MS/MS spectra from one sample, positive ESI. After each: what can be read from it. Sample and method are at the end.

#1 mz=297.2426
55.0548 2201 C4H7+ | 57.0704 1570 C4H9+ | 67.0546 5146 C5H7+ | 69.0702 3654 C5H9+ |
71.0495 1998 C4H7O+ | 71.0859 4616 C5H11+ | 79.0545 1572 C6H7+ | 81.0701 8896 C6H9+ |
83.0857 3623 C6H11+ | 85.1013 1485 C6H13+ | 93.0699 3042 C7H9+ | 95.0856 9999 C7H11+ |
97.0648 2253 C6H9O+ | 97.1013 2942 C7H13+ | 99.0805 4958 C6H11O+ loss of C12H22O2 | 107.0856 3152 C8H11+ loss of C10H22O3 |
109.1012 5317 C8H13+ loss of C10H20O3 | 113.0960 1638 | 121.1012 4426 | 123.1168 2566 C9H15+ loss of C9H18O3 |
133.1013 1587 C10H13+ loss of C8H20O3 | 135.1168 3669 | 137.1325 1434 C10H17+ loss of C8H16O3 | 147.1168 3288 C11H15+ loss of C7H18O3 |
149.1325 1992 C11H17+ loss of C7H16O3 | 261.2216 1958 C18H29O+ loss of 2 H2O | 279.2321 7197 C18H31O2+ loss of H2O | 297.2430 5048 precursor
Identity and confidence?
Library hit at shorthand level: FA 18:2;O | C18H32O3 | [M+H]+. Belongs to fatty acid. Eluted at 275 s.

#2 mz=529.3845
67.0545 503 C5H7+ | 70.0655 9999 C4H8N+ | 72.0811 1720 C4H10N+ | 81.0701 879 C6H9+ |
83.0857 279 | 84.0810 392 | 93.0701 339 | 95.0856 890 C7H11+ |
107.0854 343 | 109.1012 521 C8H13+ | 110.0599 286 | 121.1011 380 |
135.1170 364 | 150.0914 3105 C9H12NO+ | 167.1181 368 | 179.1182 295 |
180.1016 401 C10H14NO2+ | 330.2789 316 | 332.2948 974 C22H38NO+ loss of C6H15NO6 | 348.2895 291 |
349.3204 310 | 350.3063 317 | 427.3318 2561 C27H43N2O2+ loss of CH10O5 | 445.3424 6391 C27H45N2O3+ loss of CH8O4 |
457.3426 347 | 475.3531 1232 C28H47N2O4+ loss of 3 H2O | 493.3609 385 | 511.3746 1037 C28H51N2O6+ loss of H2O
Identity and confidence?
Ion formula probably C28H53N2O7+. Eluted at 279 s.

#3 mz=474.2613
55.0548 603 C4H7+ | 57.0340 647 C3H5O+ | 67.0546 1494 C5H7+ | 69.0703 833 C5H9+ |
79.0545 1542 C6H7+ | 81.0701 1798 C6H9+ | 83.0857 425 C6H11+ | 91.0543 1102 C7H7+ |
93.0700 2381 C7H9+ | 95.0856 1640 C7H11+ | 105.0700 1556 C8H9+ | 107.0856 1671 C8H11+ |
109.1013 683 C8H13+ | 117.0697 434 C9H9+ | 119.0856 1479 C9H11+ | 121.1012 1229 |
131.0855 742 C10H11+ | 133.1012 1236 C10H13+ | 135.1168 895 | 145.1012 788 C11H13+ |
147.1168 1017 C11H15+ | 149.1325 437 C11H17+ | 159.1169 638 C12H15+ | 161.1326 622 C12H17+ |
171.1167 493 C13H15+ | 173.1325 456 C13H17+ | 259.2061 562 C18H27O+ | 333.2426 9999 C21H33O3+ loss of C2H8NO4P
What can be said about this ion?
[M+H]+ of LPE 18:4, C23H40NO7P (rule-based lipid annotation). Eluted at 280 s.

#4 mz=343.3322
67.0549 242 | 69.0707 229 C5H9+ | 72.0810 7187 C4H10N+ | 81.0699 349 C6H9+ |
83.0857 402 C6H11+ | 89.1073 411 C4H13N2+ | 90.0914 815 | 95.0856 374 C7H11+ |
97.1012 364 C7H13+ | 121.1013 348 | 135.1172 235 | 237.2213 229 |
308.2947 9999 C20H38NO+ loss of H2O + NH3 | 325.3212 8471 C20H41N2O+ loss of H2O | 326.3050 2110 C20H40NO2+ loss of NH3 | 343.3318 6249 precursor
What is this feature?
Level 3: related to the [M+H]+ ion of 3-hydroxylauroyl putrescine, CCCCCCCCCC(O)CC(=O)NCCCCN, with +C4H8 (+56.0626 Da). So [M+H]+ of C20H42N2O2. Reads as C4H8 more (longer chain). Treat the relationship as a lead only. Eluted at 281 s.

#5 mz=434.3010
95.0604 446 C5H7N2+ | 110.0713 9999 C5H8N3+ | 138.0549 273 | 156.0768 7948 C6H10N3O2+ |
370.2851 646 C23H36N3O+ loss of CH2O2 + H2O | 416.2905 2318 C24H38N3O3+ loss of H2O | 434.3008 1312 precursor
Annotation?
C24H40N3O4+; most likely C24H39N3O4 as [M+H]+. No structure assigned. Class: Carboxylic acids and derivatives. Eluted at 282 s.

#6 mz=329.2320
67.0546 5248 C5H7+ | 69.0702 4021 C5H9+ | 79.0544 3000 C6H7+ | 81.0700 9999 C6H9+ |
83.0856 4699 C6H11+ | 93.0699 5815 C7H9+ | 95.0856 8925 C7H11+ | 105.0699 3513 C8H9+ |
107.0855 4489 C8H11+ | 109.1012 4995 C8H13+ | 111.0805 3257 C7H11O+ | 119.0856 3713 C9H11+ |
121.1012 8388 | 123.0803 3769 C8H11O+ | 123.1170 2690 C9H15+ | 131.0854 4338 C10H11+ loss of C8H22O5 |
133.1012 4423 C10H13+ loss of C8H20O5 | 135.1168 3498 | 139.1115 2949 C9H15O+ loss of C9H18O4 | 145.1012 3576 C11H13+ loss of C7H20O5 |
147.1168 3798 C11H15+ loss of C7H18O5 | 159.1169 4206 C12H15+ loss of C6H18O5 | 161.1324 3408 C12H17+ loss of C6H16O5 | 171.1165 2678 C13H15+ loss of C5H18O5 |
173.1323 3501 C13H17+ loss of C5H16O5 | 203.1273 3857 C10H19O4+ loss of C8H14O | 275.2007 6699 C18H27O2+ loss of 3 H2O | 293.2107 5703 C18H29O3+ loss of 2 H2O
What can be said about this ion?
Ion formula C18H33O5+; adduct and structure open. Eluted at 286 s.

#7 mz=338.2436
95.0603 364 C5H7N2+ | 110.0713 9999 C5H8N3+ | 156.0768 7709 C6H10N3O2+ loss of C12H22O | 260.2374 446 |
278.2477 225 | 292.2383 610 C17H30N3O+ loss of CH2O2 | 320.2293 389 | 338.2417 3315 precursor
Identity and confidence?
Level 2: C18H31N3O3 | [M+H]+ | CCCCCCCCCCCC(=O)NC(Cc1c[nH]cn1)C(=O)O Chain isomers are possible. Eluted at 287 s.

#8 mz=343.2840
55.0547 641 C4H7+ | 57.0703 1338 C4H9+ | 67.0546 1421 C5H7+ | 69.0702 1610 C5H9+ |
71.0858 801 C5H11+ | 72.0810 732 | 81.0700 2517 C6H9+ | 83.0856 1737 C6H11+ |
85.1012 473 C6H13+ | 93.0699 643 C7H9+ | 95.0855 3320 C7H11+ | 97.1011 1346 C7H13+ |
99.0804 857 C6H11O+ | 107.0855 649 C8H11+ | 109.1011 2134 C8H13+ | 111.1168 548 C8H15+ |
113.0960 558 C7H13O+ | 121.1011 1288 | 123.1167 847 C9H15+ | 127.1116 748 C8H15O+ |
135.1166 1003 | 149.1324 655 C11H17+ loss of C9H22O4 | 163.1481 358 | 261.2577 540 C19H33+ loss of CH6O4 |
279.2682 402 C19H35O+ loss of CH2O2 + H2O | 297.2786 9999 C19H37O2+ loss of CH2O2 | 308.2942 1019 | 325.3212 814
Annotation?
C20H39O4+; most likely C20H38O4 as [M+H]+. No structure assigned. Eluted at 289 s.

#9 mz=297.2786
55.0547 1384 C4H7+ | 57.0703 1004 C4H9+ | 67.0546 4321 C5H7+ | 69.0702 2517 C5H9+ |
71.0858 704 C5H11+ | 79.0544 777 C6H7+ | 81.0700 9984 C6H9+ | 83.0856 2384 C6H11+ |
85.0649 1898 C5H9O+ | 93.0699 1489 C7H9+ | 95.0855 9999 C7H11+ | 97.1011 1809 C7H13+ |
99.0804 2425 C6H11O+ loss of C13H26O | 107.0854 1822 C8H11+ loss of C11H26O2 | 109.1011 5478 C8H13+ loss of C11H24O2 | 113.0960 777 |
121.1011 2273 | 123.1167 2254 C9H15+ loss of C10H22O2 | 135.1167 1608 | 137.1323 881 C10H17+ loss of C9H20O2 |
147.1167 1101 C11H15+ loss of C8H22O2 | 149.1324 986 C11H17+ loss of C8H20O2 | 161.1324 753 C12H17+ loss of C7H20O2 | 163.1480 1078 C12H19+ loss of C7H18O2 |
173.1325 900 | 261.2211 1212 | 279.2318 3740 | 297.2789 1189 precursor
What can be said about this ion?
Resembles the [M+H]+ spectrum of FA 18:3 methyl ester (m/z 293.2475); the precursor differs by +H4. Formula C19H36O2, [M+H]+. Reads as four more hydrogens. The link is tentative. Possibly an in-source product of scan 8. Eluted at 290 s.

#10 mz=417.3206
55.0547 1054 C4H7+ | 67.0546 3608 C5H7+ | 69.0702 2099 C5H9+ | 71.0494 720 |
79.0544 796 C6H7+ | 81.0700 7641 C6H9+ | 83.0856 2741 C6H11+ | 93.0699 1562 C7H9+ |
95.0855 9911 C7H11+ | 97.1012 2153 C7H13+ | 107.0855 1838 C8H11+ | 109.1011 6967 C8H13+ |
119.0855 703 C9H11+ | 121.1012 2976 | 123.1167 2954 C9H15+ | 131.0854 759 |
133.1011 923 | 135.1166 2093 | 137.1323 1025 C10H17+ | 149.1324 1088 C11H17+ |
175.1477 871 | 189.1638 770 | 271.2421 1017 | 289.2523 5732 |
307.2629 9999 C20H35O2+ loss of C3H10O4 | 325.2734 2029 C20H37O3+ loss of C3H8O3 | 381.2998 6303 | 399.3115 835
Annotation?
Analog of MG 16:1; mass difference +88.0524, +C4H8O2. Ion C23H45O6+, neutral C23H44O6. The link is tentative. Eluted at 291 s.

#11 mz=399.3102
55.0547 1500 C4H7+ | 57.0340 556 C3H5O+ | 67.0546 4262 C5H7+ | 69.0702 2357 C5H9+ |
79.0544 904 C6H7+ | 81.0700 7963 C6H9+ | 83.0856 2785 C6H11+ | 93.0699 1573 C7H9+ |
95.0855 9999 C7H11+ | 97.0648 595 C6H9O+ | 97.1012 2186 C7H13+ | 107.0855 1595 C8H11+ |
109.1012 6508 C8H13+ | 111.0803 535 C7H11O+ | 111.1168 686 C8H15+ | 119.0855 709 |
121.1011 2447 | 123.1167 2524 C9H15+ | 133.1012 825 | 135.1167 1964 |
137.1324 837 C10H17+ | 149.1325 1031 C11H17+ | 163.1481 615 C12H19+ | 175.1483 583 |
289.2523 2517 C20H33O+ loss of C3H10O4 | 307.2630 3552 C20H35O2+ loss of C3H8O3 | 381.3000 1457 C23H41O4+ loss of H2O | 399.3116 1393 precursor
Which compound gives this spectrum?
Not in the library, but it fragments like MG 18:1 offset by +42.0106 = +C2H2O. That gives C23H42O5 ([M+H]+). The link is tentative. Eluted at 291 s.

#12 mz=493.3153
67.0546 721 C5H7+ | 69.0338 481 C4H5O+ | 69.0703 665 C5H9+ | 79.0544 729 C6H7+ |
81.0336 2074 C5H5O+ | 81.0700 1048 C6H9+ | 93.0699 1141 C7H9+ | 95.0492 619 C6H7O+ |
95.0855 1178 C7H11+ | 107.0856 817 C8H11+ | 109.1012 724 C8H13+ | 121.0282 488 C7H5O2+ |
121.0647 1243 C8H9O+ | 121.1012 1318 | 135.1169 915 | 139.0389 2057 C7H7O3+ |
163.0755 1121 C10H11O2+ | 165.0546 489 C9H9O3+ | 167.0341 842 C8H7O4+ | 175.0389 1222 C10H7O3+ |
203.0700 575 C12H11O3+ | 217.0859 1960 C13H13O3+ | 395.2767 1954 | 421.2731 845 C28H37O3+ loss of H8O4 |
439.2837 3869 C28H39O4+ loss of 3 H2O | 457.2947 9999 C28H41O5+ loss of 2 H2O | 475.3050 3015 C28H43O6+ loss of H2O | 493.3149 1182 precursor
Which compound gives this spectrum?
Ion formula C28H45O7+; adduct and structure open. Eluted at 292 s.

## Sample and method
Source given for the study: environmental samples
Instrument: Q Exactive
Sample: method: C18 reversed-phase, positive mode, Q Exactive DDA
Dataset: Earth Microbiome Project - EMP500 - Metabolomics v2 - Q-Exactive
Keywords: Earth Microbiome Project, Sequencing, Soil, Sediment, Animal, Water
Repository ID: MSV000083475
